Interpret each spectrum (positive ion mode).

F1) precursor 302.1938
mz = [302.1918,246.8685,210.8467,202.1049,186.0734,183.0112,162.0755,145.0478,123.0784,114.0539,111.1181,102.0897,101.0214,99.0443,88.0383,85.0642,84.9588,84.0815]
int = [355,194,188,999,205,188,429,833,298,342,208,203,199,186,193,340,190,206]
ion = ["precursor","","","C9H16NO4+","C8H12NO4+","","C6H12NO4+","C6H9O4+","C8H11O+","C5H8NO2+","","C5H12NO+","C4H5O3+","C5H7O2+","C3H6NO2+","C5H9O+","",""]
Call: Composition C15H28NO5+; not identified further. (p = 0.91). It comes off at 3.9 min.
Ranked candidates for C15H27NO5 [M+H]+: CC1(C)CC(O)CC(C)(C)N1CCOC(=O)CCC(=O)O, p=0.29; CC1(C)CC(O)CC(C)(C)N1CCOC(=O)CCOC=O, p=0.15; none of these, p=0.56

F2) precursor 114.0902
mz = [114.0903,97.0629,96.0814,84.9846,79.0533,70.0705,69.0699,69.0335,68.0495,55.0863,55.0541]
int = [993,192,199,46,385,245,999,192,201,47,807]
ion = ["precursor","C6H9O+ (loss of NH3)","","","C6H7+ (loss of H2O + NH3)","","C5H9+ (loss of CH3NO)","C4H5O+ (loss of C2H7N)","C4H6N+ (loss of C2H6O)","","C4H7+ (loss of C2H5NO)"]
Call: Composition C6H12NO+; not identified further. (p = 1.00). It comes off at 6.1 min.

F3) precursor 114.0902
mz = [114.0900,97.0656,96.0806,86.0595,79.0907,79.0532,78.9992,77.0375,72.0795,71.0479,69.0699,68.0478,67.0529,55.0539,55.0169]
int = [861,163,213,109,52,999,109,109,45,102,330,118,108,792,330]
ion = ["precursor","","C6H10N+ (loss of H2O)","C4H8NO+ (loss of C2H4)","","C6H7+ (loss of H2O + NH3)","","","C4H10N+ (loss of C2H2O)","C4H7O+ (loss of C2H5N)","C5H9+ (loss of CH3NO)","","C5H7+ (loss of CH5NO)","C4H7+ (loss of C2H5NO)","C3H3O+ (loss of C3H9N)"]
Call: Composition C6H12NO+; not identified further. (p = 1.00). It comes off at 6.0 min.

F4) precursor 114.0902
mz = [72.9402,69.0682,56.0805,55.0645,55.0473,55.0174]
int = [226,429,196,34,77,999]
ion = ["","C5H9+ (loss of CH3NO)","","","","C3H3O+ (loss of C3H9N)"]
Call: Composition C6H12NO+; not identified further. (p = 0.96). It comes off at 6.2 min.

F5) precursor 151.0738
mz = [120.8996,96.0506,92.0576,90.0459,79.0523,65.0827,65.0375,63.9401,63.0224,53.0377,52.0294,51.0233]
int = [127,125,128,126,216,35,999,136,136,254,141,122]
ion = ["","","","C7H6+•","","","C5H5+ (loss of C4H6O2)","","C5H3+ (loss of C4H8O2)","C4H5+ (loss of C5H6O2)","","C4H3+"]
Call: Ion C9H11O2+, likely [M+H]+ of C9H10O2; structure open. (p = 0.90). It comes off at 9.7 min.
Ranked candidates for C9H10O2 [M+H]+: Acetoanisole, COc1ccc(C(C)=O)cc1, p=0.11; 4-ethoxybenzaldehyde, CCOc1ccc(C=O)cc1, p=0.06; none of these, p=0.83

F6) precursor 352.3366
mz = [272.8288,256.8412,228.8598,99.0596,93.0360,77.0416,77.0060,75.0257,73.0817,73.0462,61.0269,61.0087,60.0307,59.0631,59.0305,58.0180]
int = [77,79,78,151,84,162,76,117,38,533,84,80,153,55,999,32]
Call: Not annotated. It comes off at 12.8 min.

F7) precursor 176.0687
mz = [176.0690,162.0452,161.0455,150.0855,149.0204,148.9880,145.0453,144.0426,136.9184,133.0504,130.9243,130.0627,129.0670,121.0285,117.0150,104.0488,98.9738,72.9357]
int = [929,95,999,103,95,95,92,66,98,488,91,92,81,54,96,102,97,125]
ion = ["precursor","","C9H7NO2+•","","","","","C9H6NO+ (loss of CH4O)","","C8H7NO+•","","","","C7H5O2+ (loss of C3H5N)","","C7H6N+ (loss of C3H4O2)","",""]
Call: Ion C10H10NO2+, likely [M+H]+ of C10H9NO2; structure open. (p = 0.95). It comes off at 6.4 min.

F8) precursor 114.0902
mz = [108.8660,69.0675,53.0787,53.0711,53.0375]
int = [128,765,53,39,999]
ion = ["","","","","C4H5+ (loss of C2H7NO)"]
Call: Composition C6H12NO+; not identified further. (p = 1.00). It comes off at 5.8 min.

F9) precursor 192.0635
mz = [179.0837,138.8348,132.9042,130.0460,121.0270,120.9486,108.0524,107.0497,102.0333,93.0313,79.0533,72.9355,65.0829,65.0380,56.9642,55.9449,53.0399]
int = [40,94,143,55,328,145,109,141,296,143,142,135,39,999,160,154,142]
ion = ["","","","","C7H5O2+ (loss of C3H5NO)","","","","C7H4N+ (loss of C3H6O3)","","C6H7+","","","C5H5+","","",""]
Call: Composition C10H10NO3+; not identified further. (p = 0.92). It comes off at 15.0 min.

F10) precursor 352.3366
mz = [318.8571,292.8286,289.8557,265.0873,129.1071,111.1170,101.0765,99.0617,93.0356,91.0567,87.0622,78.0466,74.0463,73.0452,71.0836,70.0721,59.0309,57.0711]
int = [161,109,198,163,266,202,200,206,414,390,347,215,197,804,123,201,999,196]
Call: No confident match or formula. It comes off at 14.1 min.

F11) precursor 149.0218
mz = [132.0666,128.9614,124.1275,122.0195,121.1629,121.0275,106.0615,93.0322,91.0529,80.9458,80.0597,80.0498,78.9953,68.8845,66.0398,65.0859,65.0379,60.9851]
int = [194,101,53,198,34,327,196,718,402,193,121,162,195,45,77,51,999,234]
ion = ["","","","","","C7H5O2+ (loss of CO)","","C6H5O+ (loss of C2O2)","","","","","","","","","C5H5+ (loss of C3O3)",""]
Call: Composition C8H5O3+; not identified further. (p = 0.99). It comes off at 15.9 min.

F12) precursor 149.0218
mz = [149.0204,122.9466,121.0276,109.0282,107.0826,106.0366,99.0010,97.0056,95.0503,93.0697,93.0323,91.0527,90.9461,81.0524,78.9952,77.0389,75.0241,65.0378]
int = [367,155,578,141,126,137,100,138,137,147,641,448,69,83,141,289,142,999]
ion = ["precursor","","C7H5O2+ (loss of CO)","","","","","","","","C6H5O+ (loss of C2O2)","","","","","C6H5+ (loss of C2O3)","","C5H5+ (loss of C3O3)"]
Call: Composition C8H5O3+; not identified further. (p = 1.00). It comes off at 14.4 min.

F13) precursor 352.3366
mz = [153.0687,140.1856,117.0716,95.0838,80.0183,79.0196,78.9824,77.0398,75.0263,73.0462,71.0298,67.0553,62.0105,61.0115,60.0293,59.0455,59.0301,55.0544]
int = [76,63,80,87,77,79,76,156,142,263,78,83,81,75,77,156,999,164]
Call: No annotation. It comes off at 3.2 min.

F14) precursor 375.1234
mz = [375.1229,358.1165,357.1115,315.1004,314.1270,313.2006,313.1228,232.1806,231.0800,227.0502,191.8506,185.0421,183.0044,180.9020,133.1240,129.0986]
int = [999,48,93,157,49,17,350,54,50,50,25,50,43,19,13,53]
ion = ["precursor","","C14H22NaO9+ (loss of H2O)","C12H20NaO8+ (loss of C2H4O2)","","","C13H22NaO7+ (loss of CH2O3)","","","C8H12NaO6+","","C8H9O5+","","","",""]
Call: Ion C14H24NaO10+, likely [M+Na]+ of C14H24O10; structure open. (p = 0.94). It comes off at 5.0 min.
Ranked candidates for C14H24O10 [M+Na]+: CCOC1OC(COC(=O)CC(C)(O)CC(=O)O)C(O)C(O)C1O, p=0.11; CCOC1OC(CO)C(OC(=O)CC(C)(O)CC(=O)O)C(O)C1O, p=0.03; none of these, p=0.86

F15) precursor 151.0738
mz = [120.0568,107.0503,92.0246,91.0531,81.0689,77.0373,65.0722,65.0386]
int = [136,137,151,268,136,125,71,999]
ion = ["C8H8O+•","","C6H4O+•","C7H7+ (loss of C2H4O2)","C6H9+ (loss of C3H2O2)","C6H5+ (loss of C3H6O2)","","C5H5+ (loss of C4H6O2)"]
Call: Composition C9H11O2+; not identified further. (p = 0.94). It comes off at 3.2 min.

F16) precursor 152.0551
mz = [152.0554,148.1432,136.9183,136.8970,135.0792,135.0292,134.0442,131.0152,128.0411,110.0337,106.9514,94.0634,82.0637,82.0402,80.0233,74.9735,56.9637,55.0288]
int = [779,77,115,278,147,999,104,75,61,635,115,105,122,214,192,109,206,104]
ion = ["precursor","","","","","C5H3N4O+ (loss of NH3)","C5H4N5+ (loss of H2O)","","","C4H4N3O+ (loss of CH2N2)","","","","C3H4N3+ (loss of C2H2N2O)","C3H2N3+ (loss of C2H4N2O)","","","C2H3N2+ (loss of C3H3N3O)"]
Call: Composition C5H6N5O+; not identified further. (p = 1.00). It comes off at 2.5 min.

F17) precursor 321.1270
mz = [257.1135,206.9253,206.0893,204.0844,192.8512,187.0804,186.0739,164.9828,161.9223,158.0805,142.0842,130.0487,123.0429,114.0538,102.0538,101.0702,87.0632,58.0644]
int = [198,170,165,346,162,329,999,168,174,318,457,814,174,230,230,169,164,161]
ion = ["","","","C8H14NO5+","","","C8H12NO4+","","","C7H12NO3+","C7H12NO2+","C5H8NO3+","C7H7O2+","C5H8NO2+","C4H8NO2+","C4H9N2O+","","C3H8N+"]
Call: Ion C12H21N2O8+, likely [M+H]+ of C12H20N2O8; structure open. (p = 0.98). It comes off at 2.8 min.
Ranked candidates for C12H20N2O8 [M+H]+: 3-epi-3-hydroxy-2'-deoxymugineic acid, O=C(O)C(O)CCNC(CCN1CC(O)C1C(=O)O)C(=O)O, p=0.11; Mugineic acid, O=C(O)C(O)CCNC(C(=O)O)C(O)CN1CCC1C(=O)O, p=0.10; none of these, p=0.79

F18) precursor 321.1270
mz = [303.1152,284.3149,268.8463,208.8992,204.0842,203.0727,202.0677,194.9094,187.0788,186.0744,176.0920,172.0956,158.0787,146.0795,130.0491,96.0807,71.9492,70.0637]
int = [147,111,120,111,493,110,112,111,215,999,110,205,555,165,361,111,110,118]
ion = ["C12H19N2O7+ (loss of H2O)","","","","C8H14NO5+","","","","","C8H12NO4+","C10H12N2O+•","C8H14NO3+","","C6H12NO3+","C5H8NO3+","C6H10N+","","C4H8N+"]
Call: Ion C12H21N2O8+, likely [M+H]+ of C12H20N2O8; structure open. Likely class: Carboxylic acids and derivatives. (p = 0.98). It comes off at 1.6 min.
Ranked candidates for C12H20N2O8 [M+H]+: 3-epi-3-hydroxy-2'-deoxymugineic acid, O=C(O)C(O)CCNC(CCN1CC(O)C1C(=O)O)C(=O)O, p=0.15; Mugineic acid, O=C(O)C(O)CCNC(C(=O)O)C(O)CN1CCC1C(=O)O, p=0.12; none of these, p=0.73

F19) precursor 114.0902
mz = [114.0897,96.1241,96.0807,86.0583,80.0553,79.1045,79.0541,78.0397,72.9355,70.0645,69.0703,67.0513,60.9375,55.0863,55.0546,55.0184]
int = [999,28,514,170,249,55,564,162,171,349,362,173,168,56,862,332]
ion = ["precursor","","C6H10N+ (loss of H2O)","C4H8NO+ (loss of C2H4)","","","C6H7+ (loss of H2O + NH3)","","","C4H8N+ (loss of C2H4O)","C5H9+ (loss of CH3NO)","","","","C4H7+ (loss of C2H5NO)","C3H3O+ (loss of C3H9N)"]
Call: Composition C6H12NO+; not identified further. (p = 1.00). It comes off at 6.0 min.

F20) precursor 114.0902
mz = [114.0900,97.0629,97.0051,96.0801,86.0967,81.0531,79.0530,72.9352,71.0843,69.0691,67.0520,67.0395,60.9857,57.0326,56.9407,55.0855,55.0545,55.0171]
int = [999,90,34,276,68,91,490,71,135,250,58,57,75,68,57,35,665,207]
ion = ["precursor","C6H9O+ (loss of NH3)","","C6H10N+ (loss of H2O)","C5H12N+ (loss of CO)","","C6H7+ (loss of H2O + NH3)","","C5H11+ (loss of HNCO)","C5H9+ (loss of CH3NO)","","","","C3H5O+ (loss of C3H7N)","","","C4H7+ (loss of C2H5NO)","C3H3O+ (loss of C3H9N)"]
Call: Composition C6H12NO+; not identified further. (p = 1.00). It comes off at 5.9 min.

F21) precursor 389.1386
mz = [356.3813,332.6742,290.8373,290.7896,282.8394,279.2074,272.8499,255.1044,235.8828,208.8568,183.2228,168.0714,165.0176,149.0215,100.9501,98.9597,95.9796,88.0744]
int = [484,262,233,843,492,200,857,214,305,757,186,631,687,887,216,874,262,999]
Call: Unknown. It comes off at 12.2 min.

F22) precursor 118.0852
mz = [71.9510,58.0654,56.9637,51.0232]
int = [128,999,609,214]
ion = ["","C3H8N+ (loss of C2H4O2)","","C4H3+ (loss of CH9NO2)"]
Call: Composition C5H12NO2+; not identified further. (p = 0.97). It comes off at 1.9 min.

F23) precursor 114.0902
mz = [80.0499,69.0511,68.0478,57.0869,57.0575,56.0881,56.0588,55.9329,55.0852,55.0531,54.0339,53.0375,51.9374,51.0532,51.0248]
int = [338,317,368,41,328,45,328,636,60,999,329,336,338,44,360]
ion = ["","","C4H6N+ (loss of C2H6O)","","","","","","","C4H7+ (loss of C2H5NO)","C3H4N+ (loss of C3H8O)","C4H5+ (loss of C2H7NO)","","",""]
Call: Ion C6H12NO+, likely [M+H]+ of C6H11NO; structure open. (p = 0.96). It comes off at 5.9 min.

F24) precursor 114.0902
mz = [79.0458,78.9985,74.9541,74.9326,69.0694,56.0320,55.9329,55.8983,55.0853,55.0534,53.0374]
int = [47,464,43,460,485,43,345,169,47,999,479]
ion = ["","","","","C5H9+ (loss of CH3NO)","","","","","C4H7+ (loss of C2H5NO)","C4H5+ (loss of C2H7NO)"]
Call: Composition C6H12NO+; not identified further. (p = 0.98). It comes off at 6.0 min.

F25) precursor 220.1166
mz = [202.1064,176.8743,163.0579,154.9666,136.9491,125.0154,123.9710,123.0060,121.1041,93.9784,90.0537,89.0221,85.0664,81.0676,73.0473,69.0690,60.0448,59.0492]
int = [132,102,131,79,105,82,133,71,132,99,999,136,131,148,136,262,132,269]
ion = ["C9H16NO4+ (loss of H2O)","","C6H11O5+ (loss of C3H7N)","","","","","","","","C3H8NO2+","C3H5O3+","","","","C5H9+","C2H6NO+","C3H7O+"]
Call: Ion C9H18NO5+, likely [M+H]+ of C9H17NO5; structure open. Likely class: Carboxylic acids and derivatives. (p = 0.91). It comes off at 3.2 min.
Ranked candidates for C9H17NO5 [M+H]+: pantothenic acid, CC(C)(CO)C(O)C(=O)NCCC(=O)O, p=0.46; O=C(CCCCCO)NC(CO)C(=O)O (in silico), p=0.05; none of these, p=0.49

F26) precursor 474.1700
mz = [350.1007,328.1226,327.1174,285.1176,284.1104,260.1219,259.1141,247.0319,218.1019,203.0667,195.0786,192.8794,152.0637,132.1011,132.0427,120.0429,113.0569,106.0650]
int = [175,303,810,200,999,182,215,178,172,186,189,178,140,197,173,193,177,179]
ion = ["","","","C11H17N4O5+","","","","C11H7N2O5+","","C8H7N6O+","C14H11O+","","","C6H14NO2+","C8H6NO+","C7H6NO+","","C7H8N+"]
Call: Ion C20H24N7O7+, likely [M+H]+ of C20H23N7O7; structure open. (p = 1.00). It comes off at 7.2 min.
Ranked candidates for C20H23N7O7 [M+H]+: Folinic acid, Nc1nc(=O)c2c([nH]1)NCC(CNc1ccc(C(=O)NC(CCC(=O)O)C(=O)O)cc1)N2C=O, p=0.30; CN1C(=O)c2nc(N)nc(=O)n2CC1CNc1ccc(C(=O)NC(CCC(=O)O)C(=O)O)cc1, p=0.25; 10-Formyltetrahydrofolate, Nc1nc2c(c(=O)[nH]1)NC(CN(C=O)c1ccc(C(=O)NC(CCC(=O)O)C(=O)O)cc1)CN2, p=0.11; Nc1nc(O)c2c(n1)NC(CNc1ccc(C(=O)NC(CCC(=O)O)C(=O)O)cc1)CN2C=O, p=0.05; none of these, p=0.29

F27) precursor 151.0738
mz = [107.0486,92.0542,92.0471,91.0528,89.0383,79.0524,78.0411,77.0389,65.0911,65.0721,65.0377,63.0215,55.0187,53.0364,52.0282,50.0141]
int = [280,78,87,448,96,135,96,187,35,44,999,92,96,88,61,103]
ion = ["C7H7O+ (loss of C2H4O)","","","C7H7+ (loss of C2H4O2)","C7H5+ (loss of C2H6O2)","","","C6H5+ (loss of C3H6O2)","","","C5H5+ (loss of C4H6O2)","C5H3+ (loss of C4H8O2)","","","","C4H2+•"]
Call: Composition C9H11O2+; not identified further. (p = 0.94). It comes off at 9.9 min.

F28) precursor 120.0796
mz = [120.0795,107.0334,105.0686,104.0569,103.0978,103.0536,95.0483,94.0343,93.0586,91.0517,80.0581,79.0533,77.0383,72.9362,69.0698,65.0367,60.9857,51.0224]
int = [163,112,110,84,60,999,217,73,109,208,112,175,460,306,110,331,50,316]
ion = ["precursor","","","","","C8H7+ (loss of NH3)","","","","","","C6H7+ (loss of C2H3N)","C6H5+ (loss of C2H5N)","","","","","C4H3+ (loss of C4H7N)"]
Call: Composition C8H10N+; not identified further. (p = 1.00). It comes off at 3.3 min.

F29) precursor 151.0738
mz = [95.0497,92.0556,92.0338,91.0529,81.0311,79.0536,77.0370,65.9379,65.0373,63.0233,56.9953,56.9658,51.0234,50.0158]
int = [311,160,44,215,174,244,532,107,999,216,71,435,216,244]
ion = ["","","","C7H7+ (loss of C2H4O2)","","C6H7+ (loss of C3H4O2)","C6H5+ (loss of C3H6O2)","","C5H5+ (loss of C4H6O2)","C5H3+ (loss of C4H8O2)","","","C4H3+",""]
Call: Composition C9H11O2+; not identified further. (p = 0.94). It comes off at 10.2 min.

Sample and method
Source: Brachypodium distachyon
Instrument: 6520 Quadrupole Time-of-Flight LC/MS
Material: plant growth solution
Strain: Bd21 and SBW25
Data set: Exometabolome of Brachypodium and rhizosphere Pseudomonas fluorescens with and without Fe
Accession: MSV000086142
